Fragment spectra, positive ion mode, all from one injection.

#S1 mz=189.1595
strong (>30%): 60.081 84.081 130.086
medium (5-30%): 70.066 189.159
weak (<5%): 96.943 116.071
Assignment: Composition C9H21N2O2+; not identified further. Class: Carboxylic acids and derivatives. Estimated probability 1.00.
Peak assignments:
m/z 60.081 C3H10N+
m/z 70.066 C4H8N+
m/z 84.081 C5H10N+
m/z 130.086 C6H12NO2+ loss of C3H9N
m/z 189.159 precursor

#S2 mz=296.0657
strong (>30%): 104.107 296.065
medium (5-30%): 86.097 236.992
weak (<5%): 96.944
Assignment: Glycero-3-phosphocholine, C[N+](C)(C)CCOP(=O)([O-])OCC(O)CO; C8H20NO6P, [M+K]+. No standard was run. Class: Glycerophospholipids. Estimated probability 0.95.
Peak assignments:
m/z 86.097 C5H12N+
m/z 104.107 C5H14NO+ choline
m/z 236.992 C5H11KO6P+ (piece *CCOP(=O)([O-])OCC(O)CO)
m/z 296.065 precursor
Possible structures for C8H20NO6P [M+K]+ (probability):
Glycero-3-phosphocholine, C[N+](C)(C)CCOP(=O)([O-])OCC(O)CO (0.95)
not listed (0.05)

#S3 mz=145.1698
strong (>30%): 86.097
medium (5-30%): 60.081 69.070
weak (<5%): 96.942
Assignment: Composition C8H21N2+; not identified further. Class: Organonitrogen compounds. Estimated probability 1.00.
Peak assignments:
m/z 60.081 C3H10N+ loss of C5H11N
m/z 69.070 C5H9+ loss of C3H12N2
m/z 86.097 C5H12N+ loss of C3H9N
Possible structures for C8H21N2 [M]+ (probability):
C[N+](C)(C)CCCCCN (0.39)
not listed (0.61)

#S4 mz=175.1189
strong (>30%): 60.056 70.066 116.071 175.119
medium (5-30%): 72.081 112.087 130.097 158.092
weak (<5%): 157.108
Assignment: Composition C6H15N4O2+; not identified further. Class: Carboxylic acids and derivatives. Estimated probability 1.00.
Peak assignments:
m/z 70.066 C4H8N+
m/z 72.081 C4H10N+
m/z 112.087 C5H10N3+ loss of CH5NO2
m/z 116.071 C5H10NO2+ loss of CH5N3
m/z 130.097 C5H12N3O+ loss of CH3NO
m/z 157.108 C6H13N4O+ loss of H2O
m/z 158.092 C6H12N3O2+ loss of NH3
m/z 175.119 precursor

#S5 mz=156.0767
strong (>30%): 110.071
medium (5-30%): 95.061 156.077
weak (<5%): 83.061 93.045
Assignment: histidine, NC(Cc1c[nH]cn1)C(=O)O; C6H9N3O2, [M+H]+. No standard was run. Estimated probability 0.91.
Peak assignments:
m/z 83.061 C4H7N2+ (piece *Cc1c[nH]cn1)
m/z 95.061 C5H7N2+ loss of CH3NO2
m/z 110.071 C5H8N3+ histidine immonium
m/z 156.077 precursor
Possible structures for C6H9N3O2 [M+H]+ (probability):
histidine, NC(Cc1c[nH]cn1)C(=O)O (0.91)
not listed (0.09)

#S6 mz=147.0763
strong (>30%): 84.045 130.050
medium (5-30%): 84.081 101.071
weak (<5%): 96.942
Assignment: Putatively Glutamine (C5H10N2O3, [M+H]+): N=C(O)CCC(N)C(=O)O.
Peak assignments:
m/z 84.045 C4H6NO+ loss of CH5NO2
m/z 101.071 C4H9N2O+ loss of CH2O2
m/z 130.050 C5H8NO3+ loss of NH3

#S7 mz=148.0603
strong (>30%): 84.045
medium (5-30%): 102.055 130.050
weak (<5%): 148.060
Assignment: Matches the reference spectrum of glutamic acid. Formula C5H9NO4, ion [M+H]+, structure NC(CCC(=O)O)C(=O)O. Class: Carboxylic acids and derivatives.
Peak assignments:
m/z 84.045 C4H6NO+ loss of CH2O2 + H2O
m/z 102.055 C4H8NO2+ loss of CH2O2
m/z 130.050 C5H8NO3+ loss of H2O
m/z 148.060 precursor

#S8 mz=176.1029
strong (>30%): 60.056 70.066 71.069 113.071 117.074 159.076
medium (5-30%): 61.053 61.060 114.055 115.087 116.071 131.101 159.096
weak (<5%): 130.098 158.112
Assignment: Citrulline, NC(=O)NCCCC(N)C(=O)O; C6H13N3O3, [M+H]+. No standard was run. Estimated probability 0.94.
Peak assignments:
m/z 70.066 C4H8N+
m/z 113.071 C5H9N2O+ loss of CH5NO2
m/z 114.055 C5H8NO2+ loss of CH6N2O
m/z 115.087 C5H11N2O+ loss of CH3NO2
m/z 116.071 C5H10NO2+ (piece *CCCC(N)C(=O)O)
m/z 130.098 C5H12N3O+ loss of CH2O2
m/z 159.076 C6H11N2O3+ loss of NH3
Possible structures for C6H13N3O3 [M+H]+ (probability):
Citrulline, NC(=O)NCCCC(N)C(=O)O (0.94)
not listed (0.06)

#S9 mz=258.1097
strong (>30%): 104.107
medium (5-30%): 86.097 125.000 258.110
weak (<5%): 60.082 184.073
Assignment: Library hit: Glycero-3-phosphocholine; C8H20NO6P; [M+H]+; P(=O)([O-])(OCC[N+](C)(C)C)OCC(O)CO. Isomers are not excluded. Compound class: Lipids and lipid-like molecules / Glycerophospholipids. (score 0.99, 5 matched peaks).
Peak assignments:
m/z 60.082 C3H10N+
m/z 86.097 C5H12N+
m/z 104.107 C5H14NO+
m/z 125.000 C2H6O4P+
m/z 184.073 C5H15NO4P+ loss of C3H6O2
m/z 258.110 precursor

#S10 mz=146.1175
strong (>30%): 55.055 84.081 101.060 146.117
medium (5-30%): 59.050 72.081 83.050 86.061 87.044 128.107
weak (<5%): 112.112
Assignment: Composition C7H16NO2+; not identified further. Estimated probability 1.00.
Peak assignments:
m/z 55.055 C4H7+ loss of C3H9NO2
m/z 59.050 C3H7O+ loss of C4H9NO
m/z 72.081 C4H10N+ loss of C3H6O2
m/z 83.050 C5H7O+ loss of C2H9NO
m/z 84.081 C5H10N+ loss of C2H6O2
m/z 86.061 C4H8NO+ loss of C3H8O
m/z 87.044 C4H7O2+ loss of C3H9N
m/z 101.060 C5H9O2+ loss of C2H7N
m/z 128.107 C7H14NO+ loss of H2O
m/z 146.117 precursor

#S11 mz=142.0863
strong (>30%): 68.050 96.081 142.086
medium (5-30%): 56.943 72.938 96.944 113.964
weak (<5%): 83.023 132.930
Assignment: Composition C7H12NO2+; not identified further. Class: Carboxylic acids and derivatives. Estimated probability 1.00.
Peak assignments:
m/z 68.050 C4H6N+ loss of C3H6O2
m/z 96.081 C6H10N+ loss of CH2O2
m/z 142.086 precursor

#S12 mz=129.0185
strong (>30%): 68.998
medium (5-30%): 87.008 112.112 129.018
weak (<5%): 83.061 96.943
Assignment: Composition C5H5O4+; not identified further. Possibly formed in the source. Estimated probability 0.99.
Peak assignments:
m/z 68.998 C3HO2+ loss of C2H4O2
m/z 87.008 C3H3O3+ loss of C2H2O
m/z 129.018 precursor

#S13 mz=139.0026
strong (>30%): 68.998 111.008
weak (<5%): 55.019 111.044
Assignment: Composition C6H3O4+; not identified further. Possibly formed in the source. Estimated probability 1.00.
Peak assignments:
m/z 68.998 C3HO2+ loss of C3H2O2
m/z 111.008 C5H3O3+ loss of CO

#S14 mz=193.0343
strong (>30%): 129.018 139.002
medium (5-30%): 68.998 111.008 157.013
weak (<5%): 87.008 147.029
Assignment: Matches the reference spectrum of Citric acid. Formula C6H8O7, ion [M+H]+, structure OC(=O)CC(O)(CC(=O)O)C(=O)O.
Peak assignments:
m/z 68.998 C3HO2+
m/z 87.008 C3H3O3+
m/z 111.008 C5H3O3+ loss of CH6O4
m/z 129.018 C5H5O4+ loss of CH2O2 + H2O
m/z 147.029 C5H7O5+ loss of CH2O2
m/z 157.013 C6H5O5+ loss of 2 H2O

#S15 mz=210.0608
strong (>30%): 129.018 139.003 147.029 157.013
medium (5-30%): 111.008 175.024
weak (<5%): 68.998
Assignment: Level 2: Citric acid | C6H8O7 | [M+NH4]+ | O=C(O)CC(O)(CC(=O)O)C(=O)O. (Organic acids and derivatives > Carboxylic acids and derivatives).
Peak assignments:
m/z 68.998 C3HO2+
m/z 111.008 C5H3O3+ loss of CH9NO4
m/z 129.018 C5H5O4+ loss of CH7NO3
m/z 147.029 C5H7O5+ loss of CH5NO2
m/z 157.013 C6H5O5+ loss of 2 H2O + NH3
m/z 175.024 C6H7O6+ loss of H2O + NH3

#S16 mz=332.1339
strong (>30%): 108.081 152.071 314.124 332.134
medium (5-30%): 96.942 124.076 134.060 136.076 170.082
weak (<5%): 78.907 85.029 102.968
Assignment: Composition C14H22NO8+; not identified further. Class: Pyridines and derivatives. Estimated probability 1.00.
Peak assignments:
m/z 85.029 C4H5O2+
m/z 108.081 C7H10N+
m/z 124.076 C7H10NO+
m/z 134.060 C8H8NO+
m/z 136.076 C8H10NO+
m/z 152.071 C8H10NO2+
m/z 170.082 C8H12NO3+
m/z 314.124 C14H20NO7+ loss of H2O
m/z 332.134 precursor

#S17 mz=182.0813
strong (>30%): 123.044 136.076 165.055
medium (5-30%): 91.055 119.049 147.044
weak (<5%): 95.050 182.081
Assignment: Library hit: Tyrosine; C9H11NO3; [M+H]+; NC(Cc1ccc(O)cc1)C(=O)O. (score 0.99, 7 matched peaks).
Peak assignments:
m/z 91.055 C7H7+ loss of C2H5NO3
m/z 95.050 C6H7O+ loss of C3H5NO2
m/z 119.049 C8H7O+ loss of CH5NO2
m/z 123.044 C7H7O2+ loss of C2H5NO
m/z 136.076 C8H10NO+ loss of CH2O2
m/z 147.044 C9H7O2+ loss of H2O + NH3
m/z 165.055 C9H9O3+ loss of NH3
m/z 182.081 precursor

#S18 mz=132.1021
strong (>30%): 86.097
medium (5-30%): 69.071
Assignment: Likely formula C6H13NO2 ([M+H]+, ion C6H14NO2+). Class: Carboxylic acids and derivatives. Estimated probability 0.97.
Peak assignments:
m/z 69.071 C5H9+ loss of CH5NO2
m/z 86.097 C5H12N+ loss of CH2O2
Possible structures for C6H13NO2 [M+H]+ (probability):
2-(propylamino)propanoic acid, CCCNC(C)C(=O)O (0.10)
Leucine, CC(C)CC(N)C(=O)O (0.09)
not listed (0.81)

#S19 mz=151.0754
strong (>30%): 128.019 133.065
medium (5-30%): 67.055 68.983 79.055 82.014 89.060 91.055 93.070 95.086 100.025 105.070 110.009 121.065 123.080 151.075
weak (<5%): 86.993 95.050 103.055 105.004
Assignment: Composition C9H11O2+; not identified further. Estimated probability 1.00.
Peak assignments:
m/z 67.055 C5H7+ loss of C4H4O2
m/z 79.055 C6H7+ loss of C3H4O2
m/z 91.055 C7H7+ loss of C2H4O2
m/z 93.070 C7H9+ loss of C2H2O2
m/z 95.086 C7H11+ loss of C2O2
m/z 103.055 C8H7+ loss of CH4O2
m/z 105.070 C8H9+ loss of CH2O2
m/z 121.065 C8H9O+ loss of CH2O
m/z 123.080 C8H11O+ loss of CO
m/z 133.065 C9H9O+ loss of H2O
m/z 151.075 precursor

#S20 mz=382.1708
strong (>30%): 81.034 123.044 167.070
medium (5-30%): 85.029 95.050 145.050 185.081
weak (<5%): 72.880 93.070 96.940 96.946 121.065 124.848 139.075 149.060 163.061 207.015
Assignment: Likely formula C15H24O10 ([M+NH4]+, ion C15H28NO10+). Class: Prenol lipids. Estimated probability 0.99.
Peak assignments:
m/z 81.034 C5H5O+
m/z 85.029 C4H5O2+
m/z 95.050 C6H7O+
m/z 121.065 C8H9O+
m/z 123.044 C7H7O2+
m/z 145.050 C6H9O4+
m/z 149.060 C9H9O2+
m/z 167.070 C9H11O3+
m/z 185.081 C9H13O4+

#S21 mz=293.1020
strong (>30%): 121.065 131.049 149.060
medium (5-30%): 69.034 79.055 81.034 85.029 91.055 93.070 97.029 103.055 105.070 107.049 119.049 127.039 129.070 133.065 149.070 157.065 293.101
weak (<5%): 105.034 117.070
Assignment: Composition C15H17O6+; not identified further. Estimated probability 0.98.
Peak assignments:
m/z 69.034 C4H5O+
m/z 79.055 C6H7+
m/z 81.034 C5H5O+
m/z 85.029 C4H5O2+
m/z 91.055 C7H7+
m/z 93.070 C7H9+
m/z 97.029 C5H5O2+
m/z 103.055 C8H7+
m/z 105.034 C7H5O+
m/z 105.070 C8H9+
m/z 107.049 C7H7O+
m/z 117.070 C9H9+
m/z 119.049 C8H7O+
m/z 121.065 C8H9O+
m/z 127.039 C6H7O3+
m/z 129.070 C10H9+
m/z 131.049 C9H7O+
m/z 133.065 C9H9O+
m/z 149.060 C9H9O2+
m/z 157.065 C11H9O+
m/z 293.101 precursor

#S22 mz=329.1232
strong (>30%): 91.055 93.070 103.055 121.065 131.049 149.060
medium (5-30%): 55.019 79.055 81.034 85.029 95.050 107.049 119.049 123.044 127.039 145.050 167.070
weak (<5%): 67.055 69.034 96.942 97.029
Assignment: Composition C15H21O8+; not identified further. Class: Prenol lipids. Estimated probability 1.00.
Peak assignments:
m/z 55.019 C3H3O+
m/z 79.055 C6H7+
m/z 81.034 C5H5O+
m/z 85.029 C4H5O2+
m/z 91.055 C7H7+
m/z 93.070 C7H9+
m/z 95.050 C6H7O+
m/z 103.055 C8H7+
m/z 107.049 C7H7O+
m/z 119.049 C8H7O+
m/z 121.065 C8H9O+
m/z 123.044 C7H7O2+
m/z 127.039 C6H7O3+
m/z 131.049 C9H7O+
m/z 145.050 C6H9O4+
m/z 149.060 C9H9O2+
m/z 167.070 C9H11O3+

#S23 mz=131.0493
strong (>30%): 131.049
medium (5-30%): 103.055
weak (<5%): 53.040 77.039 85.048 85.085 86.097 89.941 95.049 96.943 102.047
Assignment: Composition C9H7O+; not identified further. Estimated probability 1.00.
Peak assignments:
m/z 77.039 C6H5+ loss of C3H2O
m/z 103.055 C8H7+ loss of CO
m/z 131.049 precursor
Possible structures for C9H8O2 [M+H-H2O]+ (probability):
Cinnamic acid, O=C(O)C=Cc1ccccc1 (0.30)
not listed (0.70)

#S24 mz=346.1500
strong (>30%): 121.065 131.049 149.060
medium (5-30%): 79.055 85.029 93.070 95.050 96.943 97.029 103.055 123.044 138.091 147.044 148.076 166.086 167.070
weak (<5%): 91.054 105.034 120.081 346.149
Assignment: Composition C15H24NO8+; not identified further. This ion alone may not settle the call. Estimated probability 0.92.
Peak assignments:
m/z 79.055 C6H7+
m/z 85.029 C4H5O2+
m/z 93.070 C7H9+
m/z 95.050 C6H7O+
m/z 97.029 C5H5O2+
m/z 103.055 C8H7+
m/z 121.065 C8H9O+
m/z 123.044 C7H7O2+
m/z 131.049 C9H7O+
m/z 147.044 C9H7O2+
m/z 149.060 C9H9O2+
m/z 166.086 C9H12NO2+
m/z 167.070 C9H11O3+
m/z 346.149 precursor

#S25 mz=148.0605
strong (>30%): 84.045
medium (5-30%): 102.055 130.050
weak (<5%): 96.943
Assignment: glutamic acid, C5H9NO4, [M+H]+, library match (level 2). SMILES NC(CCC(=O)O)C(=O)O.
Peak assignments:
m/z 84.045 C4H6NO+ loss of CH2O2 + H2O
m/z 102.055 C4H8NO2+ loss of CH2O2
m/z 130.050 C5H8NO3+ loss of H2O
